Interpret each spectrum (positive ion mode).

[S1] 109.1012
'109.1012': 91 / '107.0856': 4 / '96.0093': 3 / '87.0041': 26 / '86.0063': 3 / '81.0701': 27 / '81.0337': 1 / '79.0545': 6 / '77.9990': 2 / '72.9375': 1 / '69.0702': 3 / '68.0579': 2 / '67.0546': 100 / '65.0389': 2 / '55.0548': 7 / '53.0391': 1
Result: The ion is C8H13+. Confidence 1.00. tR 192 s.
Annotated peaks: 55.0548 = C4H7+ (loss of C4H6) | 67.0546 = C5H7+ (loss of C3H6) | 79.0545 = C6H7+ (loss of C2H6) | 81.0701 = C6H9+ (loss of C2H4) | 109.1012 = C8H13+ (precursor)

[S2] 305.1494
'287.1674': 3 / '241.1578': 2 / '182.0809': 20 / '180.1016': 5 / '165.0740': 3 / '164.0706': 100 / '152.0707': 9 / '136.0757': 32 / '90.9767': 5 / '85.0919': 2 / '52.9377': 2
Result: The ion is C16H21N2O4+. Class: Pyridines and derivatives. Confidence 1.00. tR 175 s.
Annotated peaks: 136.0757 = C8H10NO+ (loss of C8H11NO3) | 152.0707 = C8H10NO2+ (loss of C8H11NO2) | 164.0706 = C9H10NO2+ (loss of C7H11NO2) | 180.1016 = C10H14NO2+ (loss of C6H7NO2) | 182.0809 = C9H12NO3+ (loss of C7H9NO)

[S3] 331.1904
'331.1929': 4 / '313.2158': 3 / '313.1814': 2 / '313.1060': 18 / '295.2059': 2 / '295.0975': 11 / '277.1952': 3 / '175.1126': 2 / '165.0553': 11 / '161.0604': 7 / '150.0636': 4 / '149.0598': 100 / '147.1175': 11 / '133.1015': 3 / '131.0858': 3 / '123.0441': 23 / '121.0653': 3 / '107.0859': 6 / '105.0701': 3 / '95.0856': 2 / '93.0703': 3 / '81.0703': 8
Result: The ion is C20H27O4+. Confidence 0.99. tR 179 s.
Annotated peaks: 81.0703 = C6H9+ | 107.0859 = C8H11+ | 123.0441 = C7H7O2+ | 147.1175 = C11H15+ (loss of C9H12O4) | 149.0598 = C9H9O2+ (loss of C11H18O2) | 161.0604 = C10H9O2+ (loss of C10H18O2) | 165.0553 = C9H9O3+ (loss of C11H18O) | 331.1929 = C20H27O4+ (precursor)
Candidates for C20H26O4 [M+H]+, with the chance of each: CC(=O)Oc1cc(O)cc2c1C1CCC3(C)C(O)CCC3C1CC2 0.09 | CC(=O)Oc1cc2c(cc1O)CCC1C2CCC2(C)C(O)CCC12 0.07 | CC(=O)Oc1ccc2c(c1O)CCC1C2CCC2(C)C(O)CCC12 0.05 | not listed 0.79

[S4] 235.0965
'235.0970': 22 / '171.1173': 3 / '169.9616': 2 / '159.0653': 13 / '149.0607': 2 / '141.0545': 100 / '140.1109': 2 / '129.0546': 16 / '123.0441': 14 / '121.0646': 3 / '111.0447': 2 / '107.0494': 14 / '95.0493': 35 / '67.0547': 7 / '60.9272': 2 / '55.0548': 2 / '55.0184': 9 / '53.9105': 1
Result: The ion is C13H15O4+. Confidence 1.00. tR 180 s.
Annotated peaks: 55.0184 = C3H3O+ (loss of C10H12O3) | 67.0547 = C5H7+ (loss of C8H8O4) | 95.0493 = C6H7O+ (loss of C7H8O3) | 107.0494 = C7H7O+ (loss of C6H8O3) | 123.0441 = C7H7O2+ (loss of C6H8O2) | 129.0546 = C6H9O3+ (loss of C7H6O) | 141.0545 = C7H9O3+ (loss of C6H6O) | 159.0653 = C7H11O4+ (loss of C6H4) | 235.0970 = C13H15O4+ (precursor)

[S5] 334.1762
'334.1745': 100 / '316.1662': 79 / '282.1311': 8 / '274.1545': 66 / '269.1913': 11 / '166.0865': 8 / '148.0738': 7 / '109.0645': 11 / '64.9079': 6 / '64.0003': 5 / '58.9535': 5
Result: Likely formula C17H23N3O4 ([M+H]+, ion C17H24N3O4+). Confidence 0.87. tR 182 s.
Annotated peaks: 109.0645 = C7H9O+ | 166.0865 = C9H12NO2+ (loss of C8H12N2O2) | 274.1545 = C15H20N3O2+ (loss of C2H4O2) | 316.1662 = C17H22N3O3+ (loss of H2O) | 334.1745 = C17H24N3O4+ (precursor)

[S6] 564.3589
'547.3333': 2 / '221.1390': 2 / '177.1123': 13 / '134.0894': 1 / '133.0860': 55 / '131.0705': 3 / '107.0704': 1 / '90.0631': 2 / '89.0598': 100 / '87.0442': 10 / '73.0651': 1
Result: Neutral formula C24H50O13 ([M+NH4]+); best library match dodecaethylene glycol, SMILES OCCOCCOCCOCCOCCOCCOCCOCCOCCOCCOCCOCCO. tR 178 s.
Annotated peaks: 73.0651 = C4H9O+ | 87.0442 = C4H7O2+ | 89.0598 = C4H9O2+ (piece *CCOCCO) | 131.0705 = C6H11O3+ | 133.0860 = C6H13O3+ (piece *CCOCCOCCO) | 177.1123 = C8H17O4+ (piece *CCOCCOCCOCCO) | 221.1390 = C10H21O5+ (piece *CCOCCOCCOCCOCCO) | 547.3333 = C24H51O13+ (loss of NH3)

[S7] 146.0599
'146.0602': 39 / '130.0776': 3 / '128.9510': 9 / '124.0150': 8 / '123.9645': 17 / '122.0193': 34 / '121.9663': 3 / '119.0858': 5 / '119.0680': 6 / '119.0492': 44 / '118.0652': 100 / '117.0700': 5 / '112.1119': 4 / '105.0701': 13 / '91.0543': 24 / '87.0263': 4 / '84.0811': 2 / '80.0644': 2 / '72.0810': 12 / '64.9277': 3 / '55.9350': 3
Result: The ion is C9H8NO+. Class: Indoles and derivatives. Confidence 1.00. tR 181 s.
Annotated peaks: 91.0543 = C7H7+ (loss of C2HNO) | 118.0652 = C8H8N+ (loss of CO) | 119.0492 = C8H7O+ (loss of HCN) | 146.0602 = C9H8NO+ (precursor)

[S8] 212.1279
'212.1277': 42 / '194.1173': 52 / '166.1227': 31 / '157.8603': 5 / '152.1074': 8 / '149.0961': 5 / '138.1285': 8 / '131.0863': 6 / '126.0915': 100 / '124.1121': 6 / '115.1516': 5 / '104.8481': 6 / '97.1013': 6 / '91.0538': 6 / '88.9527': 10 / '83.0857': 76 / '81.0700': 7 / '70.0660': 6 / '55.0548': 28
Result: Likely formula C11H17NO3 ([M+H]+, ion C11H18NO3+). Confidence 0.84. tR 195 s.
Annotated peaks: 55.0548 = C4H7+ (loss of C7H11NO3) | 70.0660 = C4H8N+ (loss of C7H10O3) | 81.0700 = C6H9+ (loss of C5H9NO3) | 83.0857 = C6H11+ (loss of C5H7NO3) | 91.0538 = C7H7+ (loss of C4H11NO3) | 97.1013 = C7H13+ (loss of C4H5NO3) | 124.1121 = C8H14N+ (loss of C3H4O3) | 126.0915 = C7H12NO+ (loss of C4H6O2) | 131.0863 = C10H11+ (loss of CH7NO3) | 138.1285 = C9H16N+ (loss of C2H2O3) | 149.0961 = C10H13O+ (loss of CH5NO2) | 152.1074 = C9H14NO+ (loss of C2H4O2) | 166.1227 = C10H16NO+ (loss of CH2O2) | 194.1173 = C11H16NO2+ (loss of H2O) | 212.1277 = C11H18NO3+ (precursor)

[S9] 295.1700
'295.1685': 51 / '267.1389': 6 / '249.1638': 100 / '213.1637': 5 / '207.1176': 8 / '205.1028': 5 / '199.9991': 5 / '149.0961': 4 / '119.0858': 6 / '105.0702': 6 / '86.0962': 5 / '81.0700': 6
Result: The ion is C20H23O2+. Confidence 1.00. tR 177 s.
Annotated peaks: 81.0700 = C6H9+ | 105.0702 = C8H9+ (loss of C12H14O2) | 119.0858 = C9H11+ (loss of C11H12O2) | 149.0961 = C10H13O+ (loss of C10H10O) | 207.1176 = C16H15+ (loss of C4H8O2) | 213.1637 = C16H21+ (loss of C4H2O2) | 249.1638 = C19H21+ (loss of CH2O2) | 267.1389 = C18H19O2+ (loss of C2H4) | 295.1685 = C20H23O2+ (precursor)

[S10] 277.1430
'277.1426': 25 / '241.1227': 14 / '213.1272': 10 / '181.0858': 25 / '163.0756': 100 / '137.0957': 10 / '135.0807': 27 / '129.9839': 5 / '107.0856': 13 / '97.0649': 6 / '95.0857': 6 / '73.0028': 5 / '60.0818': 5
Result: The ion is C16H21O4+. Confidence 1.00. tR 185 s.
Annotated peaks: 95.0857 = C7H11+ (loss of C9H10O4) | 97.0649 = C6H9O+ (loss of C10H12O3) | 107.0856 = C8H11+ (loss of C8H10O4) | 135.0807 = C9H11O+ (loss of C7H10O3) | 137.0957 = C9H13O+ (loss of C7H8O3) | 163.0756 = C10H11O2+ (loss of C6H10O2) | 181.0858 = C10H13O3+ (loss of C6H8O) | 213.1272 = C15H17O+ (loss of CH2O2 + H2O) | 241.1227 = C16H17O2+ (loss of 2 H2O) | 277.1426 = C16H21O4+ (precursor)
Candidates for C16H20O4 [M+H]+, with the chance of each: CC1=C(C)C(=O)C(CCC2(C)CCC(=O)O2)=C(C)C1=O 0.15 | CC(=CCC1=C(C)C(=O)C(C)=C(C)C1=O)CCC(=O)O 0.09 | not listed 0.76

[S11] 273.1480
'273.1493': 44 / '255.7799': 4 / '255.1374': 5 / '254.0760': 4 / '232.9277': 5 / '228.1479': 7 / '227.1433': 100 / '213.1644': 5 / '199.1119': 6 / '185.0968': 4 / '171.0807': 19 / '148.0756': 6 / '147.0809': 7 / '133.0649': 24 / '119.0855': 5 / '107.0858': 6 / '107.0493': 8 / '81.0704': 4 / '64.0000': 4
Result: The ion is C17H21O3+. Confidence 1.00. tR 191 s.
Annotated peaks: 81.0704 = C6H9+ (loss of C11H12O3) | 107.0493 = C7H7O+ (loss of C10H14O2) | 107.0858 = C8H11+ (loss of C9H10O3) | 119.0855 = C9H11+ (loss of C8H10O3) | 133.0649 = C9H9O+ (loss of C8H12O2) | 147.0809 = C10H11O+ (loss of C7H10O2) | 171.0807 = C12H11O+ (loss of C5H10O2) | 185.0968 = C13H13O+ (loss of C4H8O2) | 199.1119 = C14H15O+ (loss of C3H6O2) | 227.1433 = C16H19O+ (loss of CH2O2) | 255.1374 = C17H19O2+ (loss of H2O) | 273.1493 = C17H21O3+ (precursor)

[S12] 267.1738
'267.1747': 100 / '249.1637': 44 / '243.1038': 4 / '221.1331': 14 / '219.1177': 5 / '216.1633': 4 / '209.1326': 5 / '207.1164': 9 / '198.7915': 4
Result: The ion is C19H23O+. Confidence 0.99. tR 176 s.
Annotated peaks: 207.1164 = C16H15+ (loss of C3H8O) | 209.1326 = C16H17+ (loss of C3H6O) | 219.1177 = C17H15+ (loss of C2H8O) | 221.1331 = C17H17+ (loss of C2H6O) | 249.1637 = C19H21+ (loss of H2O) | 267.1747 = C19H23O+ (precursor)

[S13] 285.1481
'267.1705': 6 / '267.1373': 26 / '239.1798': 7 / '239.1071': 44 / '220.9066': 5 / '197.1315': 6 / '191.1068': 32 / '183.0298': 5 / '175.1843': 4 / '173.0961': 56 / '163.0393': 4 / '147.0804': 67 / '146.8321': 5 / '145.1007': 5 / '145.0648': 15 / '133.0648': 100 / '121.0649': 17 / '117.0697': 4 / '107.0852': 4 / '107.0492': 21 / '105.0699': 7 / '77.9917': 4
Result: The ion is C18H21O3+. Confidence 1.00. tR 193 s.
Annotated peaks: 105.0699 = C8H9+ (loss of C10H12O3) | 107.0492 = C7H7O+ (loss of C11H14O2) | 107.0852 = C8H11+ (loss of C10H10O3) | 117.0697 = C9H9+ (loss of C9H12O3) | 121.0649 = C8H9O+ (loss of C10H12O2) | 133.0648 = C9H9O+ (loss of C9H12O2) | 145.0648 = C10H9O+ (loss of C8H12O2) | 145.1007 = C11H13+ (loss of C7H8O3) | 147.0804 = C10H11O+ (loss of C8H10O2) | 163.0393 = C9H7O3+ (loss of C9H14) | 173.0961 = C12H13O+ (loss of C6H8O2) | 191.1068 = C12H15O2+ (loss of C6H6O) | 239.1071 = C16H15O2+ (loss of C2H6O) | 267.1373 = C18H19O2+ (loss of H2O)

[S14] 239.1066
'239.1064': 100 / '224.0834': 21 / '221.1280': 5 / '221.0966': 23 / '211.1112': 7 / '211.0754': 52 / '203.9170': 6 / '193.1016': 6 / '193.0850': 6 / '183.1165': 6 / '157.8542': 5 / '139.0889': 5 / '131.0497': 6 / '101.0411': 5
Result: The ion is C16H15O2+. Confidence 1.00. tR 173 s.
Annotated peaks: 131.0497 = C9H7O+ (loss of C7H8O) | 183.1165 = C14H15+ (loss of C2O2) | 193.1016 = C15H13+ (loss of CH2O2) | 211.0754 = C14H11O2+ (loss of C2H4) | 211.1112 = C15H15O+ (loss of CO) | 221.0966 = C16H13O+ (loss of H2O) | 224.0834 = C15H12O2+• | 239.1064 = C16H15O2+ (precursor)

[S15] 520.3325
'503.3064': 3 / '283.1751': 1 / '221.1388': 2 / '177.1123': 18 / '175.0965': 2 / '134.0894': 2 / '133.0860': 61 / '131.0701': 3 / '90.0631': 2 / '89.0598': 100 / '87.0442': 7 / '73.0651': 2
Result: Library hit: undecaethylene glycol; C22H46O12; [M+NH4]+; OCCOCCOCCOCCOCCOCCOCCOCCOCCOCCOCCO. Isomers are not excluded. Belongs to Organic oxygen compounds / Organooxygen compounds. tR 172 s.
Annotated peaks: 73.0651 = C4H9O+ | 87.0442 = C4H7O2+ | 89.0598 = C4H9O2+ (piece *CCOCCO) | 131.0701 = C6H11O3+ | 133.0860 = C6H13O3+ (piece *CCOCCOCCO) | 175.0965 = C8H15O4+ | 177.1123 = C8H17O4+ (piece *CCOCCOCCOCCO) | 221.1388 = C10H21O5+ (piece *CCOCCOCCOCCOCCO) | 503.3064 = C22H47O12+ (loss of NH3)

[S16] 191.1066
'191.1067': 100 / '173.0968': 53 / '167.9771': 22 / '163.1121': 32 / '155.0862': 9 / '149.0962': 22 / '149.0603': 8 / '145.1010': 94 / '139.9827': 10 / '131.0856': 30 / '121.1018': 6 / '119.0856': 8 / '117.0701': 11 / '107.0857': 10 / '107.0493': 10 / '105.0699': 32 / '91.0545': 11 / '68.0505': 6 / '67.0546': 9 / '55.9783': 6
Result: The ion is C12H15O2+. Confidence 1.00. tR 182 s.
Annotated peaks: 67.0546 = C5H7+ (loss of C7H8O2) | 91.0545 = C7H7+ (loss of C5H8O2) | 105.0699 = C8H9+ (loss of C4H6O2) | 107.0493 = C7H7O+ (loss of C5H8O) | 107.0857 = C8H11+ (loss of C4H4O2) | 117.0701 = C9H9+ (loss of C3H6O2) | 119.0856 = C9H11+ (loss of C3H4O2) | 121.1018 = C9H13+ (loss of C3H2O2) | 131.0856 = C10H11+ (loss of C2H4O2) | 145.1010 = C11H13+ (loss of CH2O2) | 149.0603 = C9H9O2+ (loss of C3H6) | 149.0962 = C10H13O+ (loss of C2H2O) | 155.0862 = C12H11+ (loss of 2 H2O) | 163.1121 = C11H15O+ (loss of CO) | 173.0968 = C12H13O+ (loss of H2O) | 191.1067 = C12H15O2+ (precursor)

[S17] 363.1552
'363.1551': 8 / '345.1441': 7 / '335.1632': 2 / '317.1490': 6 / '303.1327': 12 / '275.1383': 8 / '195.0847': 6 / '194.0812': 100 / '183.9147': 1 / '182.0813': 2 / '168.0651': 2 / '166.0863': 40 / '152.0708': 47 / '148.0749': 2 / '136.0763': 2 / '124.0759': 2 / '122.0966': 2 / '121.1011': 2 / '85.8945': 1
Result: Best ion formula, uncertain: C18H23N2O6+. Confidence 0.50. tR 175 s.
Annotated peaks: 152.0708 = C8H10NO2+ | 166.0863 = C9H12NO2+ (loss of C9H11NO4) | 194.0812 = C10H12NO3+ (loss of C8H11NO3) | 275.1383 = C15H19N2O3+ (loss of C3H4O3) | 317.1490 = C17H21N2O4+ (loss of CH2O2) | 345.1441 = C18H21N2O5+ (loss of H2O) | 363.1551 = C18H23N2O6+ (precursor)

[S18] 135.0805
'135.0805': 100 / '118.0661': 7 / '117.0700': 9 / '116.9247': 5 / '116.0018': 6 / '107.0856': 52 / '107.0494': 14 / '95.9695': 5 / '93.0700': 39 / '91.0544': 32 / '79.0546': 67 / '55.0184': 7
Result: The ion is C9H11O+. Confidence 1.00. tR 183 s.
Annotated peaks: 55.0184 = C3H3O+ (loss of C6H8) | 79.0546 = C6H7+ (loss of C3H4O) | 91.0544 = C7H7+ (loss of C2H4O) | 93.0700 = C7H9+ (loss of C2H2O) | 107.0494 = C7H7O+ (loss of C2H4) | 107.0856 = C8H11+ (loss of CO) | 117.0700 = C9H9+ (loss of H2O) | 135.0805 = C9H11O+ (precursor)

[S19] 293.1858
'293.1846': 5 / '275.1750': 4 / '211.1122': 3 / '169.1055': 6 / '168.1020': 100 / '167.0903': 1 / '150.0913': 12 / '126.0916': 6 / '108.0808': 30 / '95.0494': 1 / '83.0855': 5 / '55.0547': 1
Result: The ion is C16H25N2O3+. May be an in-source fragment. Confidence 0.98. tR 189 s.
Annotated peaks: 83.0855 = C6H11+ | 108.0808 = C7H10N+ (loss of C9H15NO3) | 126.0916 = C7H12NO+ (loss of C9H13NO2) | 150.0913 = C9H12NO+ (loss of C7H13NO2) | 168.1020 = C9H14NO2+ (loss of C7H11NO) | 293.1846 = C16H25N2O3+ (precursor)

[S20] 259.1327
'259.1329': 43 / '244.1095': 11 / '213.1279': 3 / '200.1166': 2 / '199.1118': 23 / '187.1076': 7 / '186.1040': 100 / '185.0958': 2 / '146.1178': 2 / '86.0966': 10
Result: The ion is C16H19O3+. Confidence 0.99. tR 184 s.
Annotated peaks: 186.1040 = C13H14O+• | 199.1118 = C14H15O+ (loss of C2H4O2) | 244.1095 = C15H16O3+• | 259.1329 = C16H19O3+ (precursor)

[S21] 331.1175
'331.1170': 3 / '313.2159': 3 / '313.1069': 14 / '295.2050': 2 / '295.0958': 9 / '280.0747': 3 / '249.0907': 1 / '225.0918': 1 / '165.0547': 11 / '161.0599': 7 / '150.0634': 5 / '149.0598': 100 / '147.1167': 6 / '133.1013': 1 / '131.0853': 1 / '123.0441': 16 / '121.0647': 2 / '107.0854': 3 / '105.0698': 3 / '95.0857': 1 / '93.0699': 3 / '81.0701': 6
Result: Likely formula C18H18O6 ([M+H]+, ion C18H19O6+). Class: Furanoid lignans. Confidence 0.98. tR 179 s.
Annotated peaks: 81.0701 = C6H9+ | 123.0441 = C7H7O2+ | 147.1167 = C11H15+ (loss of C7H4O6) | 149.0598 = C9H9O2+ (loss of C9H10O4) | 161.0599 = C10H9O2+ (loss of C8H10O4) | 165.0547 = C9H9O3+ (loss of C9H10O3) | 295.0958 = C18H15O4+ (loss of 2 H2O) | 313.1069 = C18H17O5+ (loss of H2O) | 331.1170 = C18H19O6+ (precursor)
Candidates for C18H18O6 [M+H]+, with the chance of each: 3,4-bis[(3,4-dihydroxyphenyl)methyl]oxolan-2-one, O=C1OCC(Cc2ccc(O)c(O)c2)C1Cc1ccc(O)c(O)c1 0.13 | O=C1OCC(Cc2cc(O)cc(O)c2)C1Cc1cc(O)cc(O)c1 (in silico) 0.06 | not listed 0.81

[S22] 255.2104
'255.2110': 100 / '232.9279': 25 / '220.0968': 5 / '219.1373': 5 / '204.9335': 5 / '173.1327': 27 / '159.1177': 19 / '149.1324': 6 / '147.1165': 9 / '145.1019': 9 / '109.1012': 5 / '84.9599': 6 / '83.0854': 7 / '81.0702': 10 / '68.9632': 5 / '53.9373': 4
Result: The ion is C19H27+. Confidence 1.00. tR 176 s.
Annotated peaks: 81.0702 = C6H9+ (loss of C13H18) | 83.0854 = C6H11+ (loss of C13H16) | 109.1012 = C8H13+ (loss of C11H14) | 145.1019 = C11H13+ (loss of C8H14) | 147.1165 = C11H15+ (loss of C8H12) | 149.1324 = C11H17+ (loss of C8H10) | 159.1177 = C12H15+ (loss of C7H12) | 173.1327 = C13H17+ (loss of C6H10) | 255.2110 = C19H27+ (precursor)
Candidates for C19H30O2 [M+H-2H2O]+, with the chance of each: CC12C=CCC1C1C(O)CC3CC(O)CCC3(C)C1CC2 0.07 | CC12C=CC3C(CCC4CC(O)CCC43C)C1CCC2O 0.05 | Cetadiol, CC12CCC3C(CC=C4CC(O)CCC43C)C1CC(O)C2 0.03 | not listed 0.85

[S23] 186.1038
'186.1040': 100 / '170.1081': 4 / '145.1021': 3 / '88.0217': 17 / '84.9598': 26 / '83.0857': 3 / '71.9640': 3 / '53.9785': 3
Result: No confident match or formula. tR 186 s.

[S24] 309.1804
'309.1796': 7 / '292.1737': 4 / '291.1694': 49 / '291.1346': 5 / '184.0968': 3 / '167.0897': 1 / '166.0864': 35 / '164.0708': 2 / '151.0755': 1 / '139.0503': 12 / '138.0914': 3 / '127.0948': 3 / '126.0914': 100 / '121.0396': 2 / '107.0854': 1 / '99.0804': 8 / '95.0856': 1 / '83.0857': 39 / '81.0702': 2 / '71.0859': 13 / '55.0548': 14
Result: Best ion formula, uncertain: C16H25N2O4+. This ion alone may not settle the call. Confidence 0.59. tR 186 s.
Annotated peaks: 55.0548 = C4H7+ | 71.0859 = C5H11+ | 83.0857 = C6H11+ | 99.0804 = C6H11O+ | 126.0914 = C7H12NO+ (loss of C9H13NO3) | 139.0503 = C6H7N2O2+ (loss of C10H18O2) | 166.0864 = C9H12NO2+ (loss of C7H13NO2) | 291.1694 = C16H23N2O3+ (loss of H2O) | 309.1796 = C16H25N2O4+ (precursor)

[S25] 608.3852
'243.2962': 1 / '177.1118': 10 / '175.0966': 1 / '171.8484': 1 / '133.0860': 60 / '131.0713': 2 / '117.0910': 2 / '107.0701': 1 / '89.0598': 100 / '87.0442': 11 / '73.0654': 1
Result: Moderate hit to HO-PEG13-OH, C(COCCOCCOCCOCCOCCOCCOCCOCCOCCOCCOCCO)OCCO; C26H54O14 as [M+NH4]+. The formula is firmer than the structure. tR 183 s.
Annotated peaks: 73.0654 = C4H9O+ | 87.0442 = C4H7O2+ | 89.0598 = C4H9O2+ | 117.0910 = C6H13O2+ | 133.0860 = C6H13O3+ | 177.1118 = C8H17O4+

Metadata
Sample origin: Rattus norvegicus
MS platform: Q Exactive
Preparation in this study: Fecal extracts analysed by reversed-phase C18 LC-MS/MS on a Q Exactive in positive mode.
Material: feces
Setting: chronic disruption of rhythms
Treatment: control diet
Data set: ONR Primary - Rat - fecal
Repository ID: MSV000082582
